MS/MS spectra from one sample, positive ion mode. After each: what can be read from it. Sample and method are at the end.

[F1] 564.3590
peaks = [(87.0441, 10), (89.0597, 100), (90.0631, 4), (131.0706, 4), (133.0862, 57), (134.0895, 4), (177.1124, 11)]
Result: C24H50O13, seen as [M+NH4]+. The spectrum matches dodecaethylene glycol, OCCOCCOCCOCCOCCOCCOCCOCCOCCOCCOCCOCCO (MSI level 2). Regioisomers cannot be ruled out by MS2. (Organic oxygen compounds > Organooxygen compounds). Retention 2.7 min.
Assigned peaks: 177.1124 C8H17O4+ from *CCOCCOCCOCCO; 133.0862 C6H13O3+ from *CCOCCOCCO; 131.0706 C6H11O3+; 89.0597 C4H9O2+ from *CCOCCO; 87.0441 C4H7O2+

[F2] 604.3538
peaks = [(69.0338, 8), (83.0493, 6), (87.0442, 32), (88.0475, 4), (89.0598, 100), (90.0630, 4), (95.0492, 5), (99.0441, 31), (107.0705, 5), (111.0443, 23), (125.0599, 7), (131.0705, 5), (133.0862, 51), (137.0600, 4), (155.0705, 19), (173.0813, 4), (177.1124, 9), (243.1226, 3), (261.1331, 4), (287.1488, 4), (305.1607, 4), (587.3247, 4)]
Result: Likely formula C26H50O14 ([M+NH4]+, ion C26H54NO14+). Retention 2.7 min.
Assigned peaks: 305.1607 C14H25O7+; 287.1488 C14H23O6+; 177.1124 C8H17O4+; 173.0813 C8H13O4+; 155.0705 C8H11O3+; 137.0600 C8H9O2+; 133.0862 C6H13O3+; 131.0705 C6H11O3+; 125.0599 C7H9O2+; 111.0443 C6H7O2+; 107.0705 C4H11O3+; 99.0441 C5H7O2+; 95.0492 C6H7O+; 89.0598 C4H9O2+; 87.0442 C4H7O2+; 83.0493 C5H7O+; 69.0338 C4H5O+

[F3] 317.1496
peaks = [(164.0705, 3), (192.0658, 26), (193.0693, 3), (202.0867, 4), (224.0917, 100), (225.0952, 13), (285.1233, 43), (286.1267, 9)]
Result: Likely formula C17H20N2O4 ([M+H]+, ion C17H21N2O4+). Retention 2.9 min.
Assigned peaks: 285.1233 C16H17N2O3+ loss of CH4O; 224.0917 C11H14NO4+ loss of C6H7N; 192.0658 C10H10NO3+ loss of C7H11NO
Possible structures for C17H20N2O4 [M+H]+ (probability): COC(=O)C1=C(C)N=C(C)C(C(=O)OC)C1c1ccccc1N (in silico) (0.09); COC(=O)C1=C(C)N=C(C)C(C(=O)OC)C1c1ccc(N)cc1 (in silico) (0.06); none of these (0.85)

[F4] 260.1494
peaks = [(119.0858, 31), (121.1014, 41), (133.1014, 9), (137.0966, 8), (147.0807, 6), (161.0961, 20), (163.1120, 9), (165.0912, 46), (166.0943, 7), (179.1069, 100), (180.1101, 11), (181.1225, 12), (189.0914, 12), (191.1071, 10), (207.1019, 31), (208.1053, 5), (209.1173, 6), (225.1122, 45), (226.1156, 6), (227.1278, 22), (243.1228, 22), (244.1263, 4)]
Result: Ion formula C12H22NO5+; adduct and structure open. Retention 2.7 min.
Assigned peaks: 243.1228 C12H19O5+ loss of NH3; 225.1122 C12H17O4+ loss of H2O + NH3; 207.1019 C12H15O3+ loss of 2 H2O + NH3; 189.0914 C12H13O2+ loss of H9NO3; 181.1225 C11H17O2+ loss of CH5NO3; 179.1069 C11H15O2+ loss of CH7NO3; 165.0912 C10H13O2+ loss of C2H9NO3; 163.1120 C11H15O+ loss of CH7NO4; 161.0961 C11H13O+ loss of CH9NO4; 147.0807 C10H11O+ loss of C2H11NO4; 137.0966 C9H13O+ loss of C3H9NO4; 133.1014 C10H13+ loss of C2H9NO5; 121.1014 C9H13+ loss of C3H9NO5; 119.0858 C9H11+ loss of C3H11NO5

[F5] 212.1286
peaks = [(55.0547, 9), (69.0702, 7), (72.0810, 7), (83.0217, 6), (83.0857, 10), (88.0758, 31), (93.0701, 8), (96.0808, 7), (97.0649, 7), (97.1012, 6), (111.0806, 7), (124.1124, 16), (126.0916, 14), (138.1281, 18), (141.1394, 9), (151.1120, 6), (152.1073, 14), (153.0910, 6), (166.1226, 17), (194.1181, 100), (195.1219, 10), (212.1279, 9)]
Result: Likely formula C11H17NO3 ([M+H]+, ion C11H18NO3+). Retention 2.9 min.
Assigned peaks: 212.1279 C11H18NO3+ (precursor); 194.1181 C11H16NO2+ loss of H2O; 166.1226 C10H16NO+ loss of CH2O2; 153.0910 C9H13O2+ loss of C2H5NO; 152.1073 C9H14NO+ loss of C2H4O2; 151.1120 C10H15O+ loss of CH3NO2; 138.1281 C9H16N+ loss of C2H2O3; 126.0916 C7H12NO+ loss of C4H6O2; 124.1124 C8H14N+ loss of C3H4O3; 111.0806 C7H11O+ loss of C4H7NO2; 97.1012 C7H13+ loss of C4H5NO3; 97.0649 C6H9O+ loss of C5H9NO2; 96.0808 C6H10N+ loss of C5H8O3; 93.0701 C7H9+ loss of C4H9NO3; 88.0758 C4H10NO+ loss of C7H8O2; 83.0857 C6H11+ loss of C5H7NO3; 72.0810 C4H10N+ loss of C7H8O3; 69.0702 C5H9+ loss of C6H9NO3; 55.0547 C4H7+ loss of C7H11NO3

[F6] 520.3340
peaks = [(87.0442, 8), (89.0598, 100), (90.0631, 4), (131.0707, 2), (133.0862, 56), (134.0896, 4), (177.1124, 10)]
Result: Putatively undecaethylene glycol (C22H46O12, [M+NH4]+): OCCOCCOCCOCCOCCOCCOCCOCCOCCOCCOCCO Stereochemistry is not determined. Belongs to Organic oxygen compounds > Organooxygen compounds. Retention 2.7 min.
Assigned peaks: 177.1124 C8H17O4+ from *CCOCCOCCOCCO; 133.0862 C6H13O3+ from *CCOCCOCCO; 131.0707 C6H11O3+; 89.0598 C4H9O2+ from *CCOCCO; 87.0442 C4H7O2+

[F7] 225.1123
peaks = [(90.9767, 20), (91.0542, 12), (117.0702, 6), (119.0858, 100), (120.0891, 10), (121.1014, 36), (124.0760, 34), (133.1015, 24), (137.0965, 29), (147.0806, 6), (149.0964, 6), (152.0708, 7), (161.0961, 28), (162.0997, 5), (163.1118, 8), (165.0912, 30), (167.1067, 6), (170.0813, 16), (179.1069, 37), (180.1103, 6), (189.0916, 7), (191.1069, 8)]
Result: Ion formula C12H17O4+; adduct and structure open. Retention 2.7 min.
Assigned peaks: 189.0916 C12H13O2+ loss of 2 H2O; 179.1069 C11H15O2+ loss of CH2O2; 167.1067 C10H15O2+ loss of C2H2O2; 165.0912 C10H13O2+ loss of C2H4O2; 163.1118 C11H15O+ loss of CH2O3; 161.0961 C11H13O+ loss of CH2O2 + H2O; 149.0964 C10H13O+ loss of C2H4O3; 147.0806 C10H11O+ loss of C2H6O3; 137.0965 C9H13O+ loss of C3H4O3; 133.1015 C10H13+ loss of C2H4O4; 121.1014 C9H13+ loss of C3H4O4; 119.0858 C9H11+ loss of C3H6O4; 117.0702 C9H9+ loss of C3H8O4; 91.0542 C7H7+ loss of C5H10O4

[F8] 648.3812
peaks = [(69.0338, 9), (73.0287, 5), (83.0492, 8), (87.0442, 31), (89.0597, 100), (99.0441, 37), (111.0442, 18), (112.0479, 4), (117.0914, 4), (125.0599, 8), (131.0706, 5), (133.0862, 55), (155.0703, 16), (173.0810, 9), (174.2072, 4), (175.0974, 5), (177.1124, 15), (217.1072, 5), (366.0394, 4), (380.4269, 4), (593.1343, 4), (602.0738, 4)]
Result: Likely formula C28H54O15 ([M+NH4]+, ion C28H58NO15+). Retention 2.8 min.
Assigned peaks: 217.1072 C10H17O5+; 177.1124 C8H17O4+; 175.0974 C8H15O4+; 173.0810 C8H13O4+; 155.0703 C8H11O3+; 133.0862 C6H13O3+; 131.0706 C6H11O3+; 125.0599 C7H9O2+; 117.0914 C6H13O2+; 111.0442 C6H7O2+; 99.0441 C5H7O2+; 89.0597 C4H9O2+; 87.0442 C4H7O2+; 83.0492 C5H7O+; 73.0287 C3H5O2+; 69.0338 C4H5O+
Possible structures for C28H54O15 [M+NH4]+ (probability): OCCOCCOCCOCCOCCOCCOC1COC2C(OCCOCCOCCOCCOCCO)COC12 (in silico) (0.14); none of these (0.86)

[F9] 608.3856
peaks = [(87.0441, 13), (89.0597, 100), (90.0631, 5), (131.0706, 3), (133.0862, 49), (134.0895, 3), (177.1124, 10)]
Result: Level 3: C26H54O14 | [M+NH4]+ | HO-PEG13-OH or isomer | C(COCCOCCOCCOCCOCCOCCOCCOCCOCCO)OCCOCCOCCO. Retention 2.8 min.
Assigned peaks: 177.1124 C8H17O4+; 133.0862 C6H13O3+; 89.0597 C4H9O2+; 87.0441 C4H7O2+

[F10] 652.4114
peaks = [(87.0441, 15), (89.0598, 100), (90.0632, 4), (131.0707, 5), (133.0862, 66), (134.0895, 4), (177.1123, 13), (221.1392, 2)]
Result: Level 3: C28H58O15 | [M+NH4]+ | HO-PEG14-OH or isomer | OCCOCCOCCOCCOCCOCCOCCOCCOCCOCCOCCOCCOCCOCCO. Retention 2.9 min.
Assigned peaks: 221.1392 C10H21O5+; 177.1123 C8H17O4+; 133.0862 C6H13O3+; 131.0707 C6H11O3+; 89.0598 C4H9O2+; 87.0441 C4H7O2+

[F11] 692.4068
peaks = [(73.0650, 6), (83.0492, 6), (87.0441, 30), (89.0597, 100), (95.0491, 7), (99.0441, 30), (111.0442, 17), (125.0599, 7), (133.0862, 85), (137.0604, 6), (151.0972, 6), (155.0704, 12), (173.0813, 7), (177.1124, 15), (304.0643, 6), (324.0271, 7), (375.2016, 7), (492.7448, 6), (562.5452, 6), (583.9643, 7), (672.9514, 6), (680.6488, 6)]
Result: Likely formula C30H58O16 ([M+NH4]+, ion C30H62NO16+). Retention 2.8 min.
Assigned peaks: 375.2016 C18H31O8+; 177.1124 C8H17O4+; 173.0813 C8H13O4+; 155.0704 C8H11O3+; 151.0972 C6H15O4+; 137.0604 C8H9O2+; 133.0862 C6H13O3+; 125.0599 C7H9O2+; 111.0442 C6H7O2+; 99.0441 C5H7O2+; 95.0491 C6H7O+; 89.0597 C4H9O2+; 87.0441 C4H7O2+; 83.0492 C5H7O+; 73.0650 C4H9O+

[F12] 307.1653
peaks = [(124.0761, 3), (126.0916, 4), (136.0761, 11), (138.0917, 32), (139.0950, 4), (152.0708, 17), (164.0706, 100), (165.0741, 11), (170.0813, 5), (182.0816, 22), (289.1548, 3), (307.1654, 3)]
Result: Ion formula C16H23N2O4+; adduct and structure open. Retention 2.8 min.
Assigned peaks: 307.1654 C16H23N2O4+ (precursor); 182.0816 C9H12NO3+ loss of C7H11NO; 170.0813 C8H12NO3+ loss of C8H11NO; 164.0706 C9H10NO2+ loss of C7H13NO2; 152.0708 C8H10NO2+ loss of C8H13NO2; 138.0917 C8H12NO+ loss of C8H11NO3; 136.0761 C8H10NO+ loss of C8H13NO3; 126.0916 C7H12NO+ loss of C9H11NO3

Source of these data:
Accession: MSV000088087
